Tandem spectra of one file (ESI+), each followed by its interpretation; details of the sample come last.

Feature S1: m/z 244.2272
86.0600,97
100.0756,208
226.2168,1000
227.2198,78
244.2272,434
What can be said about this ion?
Likely formula C14H29NO2 ([M+H]+, ion C14H30NO2+). Confidence 0.95. Retention time: 265 s.
Annotated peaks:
  86.0600 = C4H8NO+
  100.0756 = C5H10NO+
  226.2168 = C14H28NO+
  244.2272 = C14H30NO2+ precursor

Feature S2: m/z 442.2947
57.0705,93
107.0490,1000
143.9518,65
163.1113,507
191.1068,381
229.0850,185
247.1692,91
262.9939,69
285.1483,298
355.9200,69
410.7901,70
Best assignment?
Likely formula C27H36O4 ([M+NH4]+, ion C27H40NO4+). Confidence 0.95. Retention time: 489 s.
Annotated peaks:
  57.0705 = C4H9+
  107.0490 = C7H7O+
  163.1113 = C11H15O+
  191.1068 = C12H15O2+
  229.0850 = C14H13O3+
  247.1692 = C16H23O2+
  285.1483 = C18H21O3+

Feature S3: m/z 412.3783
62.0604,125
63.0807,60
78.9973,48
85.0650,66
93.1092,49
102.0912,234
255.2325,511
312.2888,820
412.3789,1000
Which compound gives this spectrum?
Likely formula C25H49NO3 ([M+H]+, ion C25H50NO3+). Confidence 0.87. Retention time: 390 s.
Annotated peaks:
  62.0604 = C2H8NO+
  85.0650 = C5H9O+
  102.0912 = C5H12NO+
  255.2325 = C16H31O2+
  312.2888 = C19H38NO2+
  412.3789 = C25H50NO3+ precursor
Candidates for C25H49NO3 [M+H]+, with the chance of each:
  CCCCCCCCCCCCCC(=O)OCCN1C(C)(C)CC(O)CC1(C)C (in silico), p=0.18
  not listed, p=0.82

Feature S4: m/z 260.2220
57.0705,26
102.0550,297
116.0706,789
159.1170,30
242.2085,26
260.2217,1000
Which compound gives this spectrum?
Likely formula C14H29NO3 ([M+H]+, ion C14H30NO3+). Confidence 0.90. Retention time: 267 s.
Annotated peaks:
  102.0550 = C4H8NO2+
  116.0706 = C5H10NO2+
  260.2217 = C14H30NO3+ precursor

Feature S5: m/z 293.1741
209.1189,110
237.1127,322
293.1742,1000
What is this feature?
Composition C17H25O4+; not identified further. Confidence 0.99. Retention time: 391 s.
Annotated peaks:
  237.1127 = C13H17O4+
  293.1742 = C17H25O4+ precursor

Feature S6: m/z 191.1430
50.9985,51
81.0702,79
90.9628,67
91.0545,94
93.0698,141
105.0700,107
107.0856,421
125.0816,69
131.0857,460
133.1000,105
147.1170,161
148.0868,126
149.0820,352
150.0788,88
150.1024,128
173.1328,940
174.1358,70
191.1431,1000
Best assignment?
Composition C13H19O+; not identified further. Confidence 1.00. Retention time: 492 s.
Annotated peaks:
  81.0702 = C6H9+
  91.0545 = C7H7+
  93.0698 = C7H9+
  105.0700 = C8H9+
  107.0856 = C8H11+
  131.0857 = C10H11+
  147.1170 = C11H15+
  173.1328 = C13H17+
  191.1431 = C13H19O+ precursor

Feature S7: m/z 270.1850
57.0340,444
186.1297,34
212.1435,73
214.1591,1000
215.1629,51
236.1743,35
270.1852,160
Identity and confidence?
Likely formula C18H23NO ([M+H]+, ion C18H24NO+). Confidence 0.96. Retention time: 413 s.
Annotated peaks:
  57.0340 = C3H5O+
  212.1435 = C15H18N+
  214.1591 = C15H20N+
  270.1852 = C18H24NO+ precursor

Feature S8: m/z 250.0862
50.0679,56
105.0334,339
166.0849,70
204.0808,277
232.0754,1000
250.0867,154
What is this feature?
Likely formula C16H11NO2 ([M+H]+, ion C16H12NO2+). Confidence 0.92. Retention time: 472 s.
Annotated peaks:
  105.0334 = C7H5O+
  204.0808 = C15H10N+
  232.0754 = C16H10NO+
  250.0867 = C16H12NO2+ precursor

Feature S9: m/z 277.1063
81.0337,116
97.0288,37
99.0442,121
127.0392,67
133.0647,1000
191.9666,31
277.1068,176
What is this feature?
Composition C15H17O5+; not identified further. Confidence 0.99. Retention time: 332 s.
Annotated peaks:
  81.0337 = C5H5O+
  99.0442 = C5H7O2+
  127.0392 = C6H7O3+
  133.0647 = C9H9O+
  277.1068 = C15H17O5+ precursor

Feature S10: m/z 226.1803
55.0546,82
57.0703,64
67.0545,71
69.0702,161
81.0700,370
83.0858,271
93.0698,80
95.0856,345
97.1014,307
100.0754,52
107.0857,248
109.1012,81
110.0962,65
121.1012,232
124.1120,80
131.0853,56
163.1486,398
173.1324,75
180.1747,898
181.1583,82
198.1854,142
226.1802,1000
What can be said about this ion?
Composition C13H24NO2+; not identified further. Confidence 1.00. Retention time: 258 s.
Annotated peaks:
  55.0546 = C4H7+
  57.0703 = C4H9+
  67.0545 = C5H7+
  69.0702 = C5H9+
  81.0700 = C6H9+
  83.0858 = C6H11+
  93.0698 = C7H9+
  95.0856 = C7H11+
  97.1014 = C7H13+
  100.0754 = C5H10NO+
  107.0857 = C8H11+
  109.1012 = C8H13+
  110.0962 = C7H12N+
  121.1012 = C9H13+
  124.1120 = C8H14N+
  131.0853 = C10H11+
  163.1486 = C12H19+
  173.1324 = C13H17+
  180.1747 = C12H22N+
  181.1583 = C12H21O+
  198.1854 = C12H24NO+
  226.1802 = C13H24NO2+ precursor

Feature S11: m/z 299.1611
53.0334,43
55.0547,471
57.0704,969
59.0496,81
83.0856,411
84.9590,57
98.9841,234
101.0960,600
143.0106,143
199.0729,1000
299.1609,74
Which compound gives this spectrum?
[M+H]+, C12H27O6P, CCCCOCCOP(=O)(O)OCCOCCCC, Bis(2-butoxyethyl) hydrogen phosphate [level 2]. Retention time: 393 s.
Annotated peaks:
  55.0547 = C4H7+
  57.0704 = C4H9+
  59.0496 = C3H7O+
  83.0856 = C6H11+
  98.9841 = H4O4P+
  101.0960 = C6H13O+
  143.0106 = C2H8O5P+
  199.0729 = C6H16O5P+
  299.1609 = C12H28O6P+ precursor

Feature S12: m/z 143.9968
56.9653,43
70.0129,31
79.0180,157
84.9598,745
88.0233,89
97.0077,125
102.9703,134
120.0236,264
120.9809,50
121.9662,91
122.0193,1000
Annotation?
Unassigned. Retention time: 208 s.

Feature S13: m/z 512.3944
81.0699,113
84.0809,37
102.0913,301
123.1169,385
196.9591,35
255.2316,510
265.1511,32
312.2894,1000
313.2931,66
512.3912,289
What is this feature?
Tentative composition C29H54NO6+. Confidence 0.77. Retention time: 401 s.
Annotated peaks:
  81.0699 = C6H9+
  102.0913 = C5H12NO+
  123.1169 = C9H15+
  255.2316 = C16H31O2+
  312.2894 = C19H38NO2+
  512.3912 = C29H54NO6+ precursor

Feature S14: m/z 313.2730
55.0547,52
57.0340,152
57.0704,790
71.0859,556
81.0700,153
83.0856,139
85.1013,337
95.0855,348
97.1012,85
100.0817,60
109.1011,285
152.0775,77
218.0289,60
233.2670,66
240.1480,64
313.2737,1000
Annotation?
Composition C19H37O3+; not identified further. Likely class: Glycerolipids. Confidence 1.00. Retention time: 459 s.
Annotated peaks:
  55.0547 = C4H7+
  57.0340 = C3H5O+
  57.0704 = C4H9+
  71.0859 = C5H11+
  81.0700 = C6H9+
  83.0856 = C6H11+
  85.1013 = C6H13+
  95.0855 = C7H11+
  97.1012 = C7H13+
  109.1011 = C8H13+
  313.2737 = C19H37O3+ precursor

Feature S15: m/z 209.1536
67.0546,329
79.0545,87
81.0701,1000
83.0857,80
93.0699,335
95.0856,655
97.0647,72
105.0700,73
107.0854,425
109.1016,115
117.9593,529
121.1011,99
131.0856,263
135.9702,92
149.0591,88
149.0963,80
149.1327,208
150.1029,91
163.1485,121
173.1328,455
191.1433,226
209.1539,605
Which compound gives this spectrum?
Composition C13H21O2+; not identified further. Confidence 1.00. Retention time: 491 s.
Annotated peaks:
  67.0546 = C5H7+
  79.0545 = C6H7+
  81.0701 = C6H9+
  83.0857 = C6H11+
  93.0699 = C7H9+
  95.0856 = C7H11+
  97.0647 = C6H9O+
  105.0700 = C8H9+
  107.0854 = C8H11+
  109.1016 = C8H13+
  121.1011 = C9H13+
  131.0856 = C10H11+
  149.0963 = C10H13O+
  149.1327 = C11H17+
  163.1485 = C12H19+
  173.1328 = C13H17+
  191.1433 = C13H19O+
  209.1539 = C13H21O2+ precursor

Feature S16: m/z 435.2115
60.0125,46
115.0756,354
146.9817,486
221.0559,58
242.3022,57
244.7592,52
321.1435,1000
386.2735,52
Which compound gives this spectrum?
Likely formula C18H37O8P ([M+Na]+, ion C18H37NaO8P+). Confidence 0.97. Retention time: 372 s.
Annotated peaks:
  115.0756 = C6H11O2+
  146.9817 = C2H5NaO4P+
  221.0559 = C6H15NaO5P+
  321.1435 = C12H27NaO6P+
Candidates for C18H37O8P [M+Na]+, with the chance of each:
  bis(2-butoxyethyl) 2-(4-oxobutoxy)ethyl phosphate, CCCCOCCOP(=O)(OCCOCCCC)OCCOCCCC=O, p=0.11
  CCCCOCCOP(=O)(OCCOCCCC)OCCOC(=O)CCC (in silico), p=0.08
  CCCCOCCOP(=O)(OCCOCCCC)OCCOC(=O)C(C)C (in silico), p=0.03
  not listed, p=0.78

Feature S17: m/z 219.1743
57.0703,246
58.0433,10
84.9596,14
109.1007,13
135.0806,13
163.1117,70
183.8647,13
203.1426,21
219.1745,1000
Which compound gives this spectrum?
Composition C15H23O+; not identified further. Confidence 1.00. Retention time: 393 s.
Annotated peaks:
  57.0703 = C4H9+
  109.1007 = C8H13+
  135.0806 = C9H11O+
  163.1117 = C11H15O+
  203.1426 = C14H19O+
  219.1745 = C15H23O+ precursor

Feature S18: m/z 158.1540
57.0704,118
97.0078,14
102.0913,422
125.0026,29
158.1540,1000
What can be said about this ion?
Likely formula C9H19NO ([M+H]+, ion C9H20NO+). Confidence 0.97. Retention time: 275 s.
Annotated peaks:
  57.0704 = C4H9+
  102.0913 = C5H12NO+
  158.1540 = C9H20NO+ precursor

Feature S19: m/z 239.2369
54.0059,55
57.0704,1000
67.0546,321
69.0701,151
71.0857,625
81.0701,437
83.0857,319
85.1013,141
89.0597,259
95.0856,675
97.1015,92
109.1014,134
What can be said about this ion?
Composition C16H31O+; not identified further. Likely class: Fatty Acyls. Confidence 1.00. Retention time: 465 s.
Annotated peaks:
  57.0704 = C4H9+
  67.0546 = C5H7+
  69.0701 = C5H9+
  71.0857 = C5H11+
  81.0701 = C6H9+
  83.0857 = C6H11+
  85.1013 = C6H13+
  95.0856 = C7H11+
  97.1015 = C7H13+
  109.1014 = C8H13+

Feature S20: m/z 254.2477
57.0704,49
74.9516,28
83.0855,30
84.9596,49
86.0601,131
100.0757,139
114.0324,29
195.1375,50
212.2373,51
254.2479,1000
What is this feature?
Composition C16H32NO+; not identified further. Confidence 0.99. Retention time: 310 s.
Annotated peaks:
  57.0704 = C4H9+
  83.0855 = C6H11+
  86.0601 = C4H8NO+
  100.0757 = C5H10NO+
  212.2373 = C14H30N+
  254.2479 = C16H32NO+ precursor

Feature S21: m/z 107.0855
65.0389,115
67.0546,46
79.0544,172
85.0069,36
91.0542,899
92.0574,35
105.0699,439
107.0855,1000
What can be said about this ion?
Composition C8H11+; not identified further. Confidence 1.00. Retention time: 333 s.
Annotated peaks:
  65.0389 = C5H5+
  67.0546 = C5H7+
  79.0544 = C6H7+
  91.0542 = C7H7+
  107.0855 = C8H11+ precursor

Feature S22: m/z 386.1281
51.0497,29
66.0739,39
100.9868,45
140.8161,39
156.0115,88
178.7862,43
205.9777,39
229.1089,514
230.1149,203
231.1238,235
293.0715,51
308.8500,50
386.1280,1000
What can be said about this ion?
Likely formula C18H19N5O3S ([M+H]+, ion C18H20N5O3S+). Likely class: Benzene and substituted derivatives. Confidence 0.96. Retention time: 308 s.
Annotated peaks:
  156.0115 = C6H6NO2S+
  229.1089 = C12H13N4O+
  231.1238 = C12H15N4O+
  293.0715 = C12H13N4O3S+
  386.1280 = C18H20N5O3S+ precursor
Candidates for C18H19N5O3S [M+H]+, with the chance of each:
  Nc1ccc(S(=O)(=O)Nc2nc3ccccc3nc2N2CCOCC2)cc1, p=0.11
  not listed, p=0.89

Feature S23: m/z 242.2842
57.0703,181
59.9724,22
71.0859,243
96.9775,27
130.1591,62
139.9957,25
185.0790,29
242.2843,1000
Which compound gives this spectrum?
Composition C16H36N+; not identified further. Confidence 1.00. Retention time: 325 s.
Annotated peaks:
  57.0703 = C4H9+
  71.0859 = C5H11+
  130.1591 = C8H20N+
  242.2843 = C16H36N+ precursor

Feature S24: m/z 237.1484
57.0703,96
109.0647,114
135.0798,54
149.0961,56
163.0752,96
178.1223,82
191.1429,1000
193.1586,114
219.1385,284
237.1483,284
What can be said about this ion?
Likely formula C14H20O3 ([M+H]+, ion C14H21O3+). Confidence 0.93. Retention time: 289 s.
Annotated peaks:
  57.0703 = C4H9+
  109.0647 = C7H9O+
  135.0798 = C9H11O+
  149.0961 = C10H13O+
  163.0752 = C10H11O2+
  191.1429 = C13H19O+
  193.1586 = C13H21O+
  219.1385 = C14H19O2+
  237.1483 = C14H21O3+ precursor

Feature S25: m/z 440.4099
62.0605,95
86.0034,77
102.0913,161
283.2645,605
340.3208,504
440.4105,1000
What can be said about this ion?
Composition C27H54NO3+; not identified further. Confidence 0.91. Retention time: 434 s.
Annotated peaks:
  62.0605 = C2H8NO+
  102.0913 = C5H12NO+
  283.2645 = C18H35O2+
  340.3208 = C21H42NO2+
  440.4105 = C27H54NO3+ precursor

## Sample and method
Instrument: Q Exactive
Study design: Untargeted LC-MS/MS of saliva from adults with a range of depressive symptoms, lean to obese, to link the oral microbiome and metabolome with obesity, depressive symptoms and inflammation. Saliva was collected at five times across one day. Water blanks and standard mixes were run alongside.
Run type: blank
Data set: SEED - Saliva Dataset
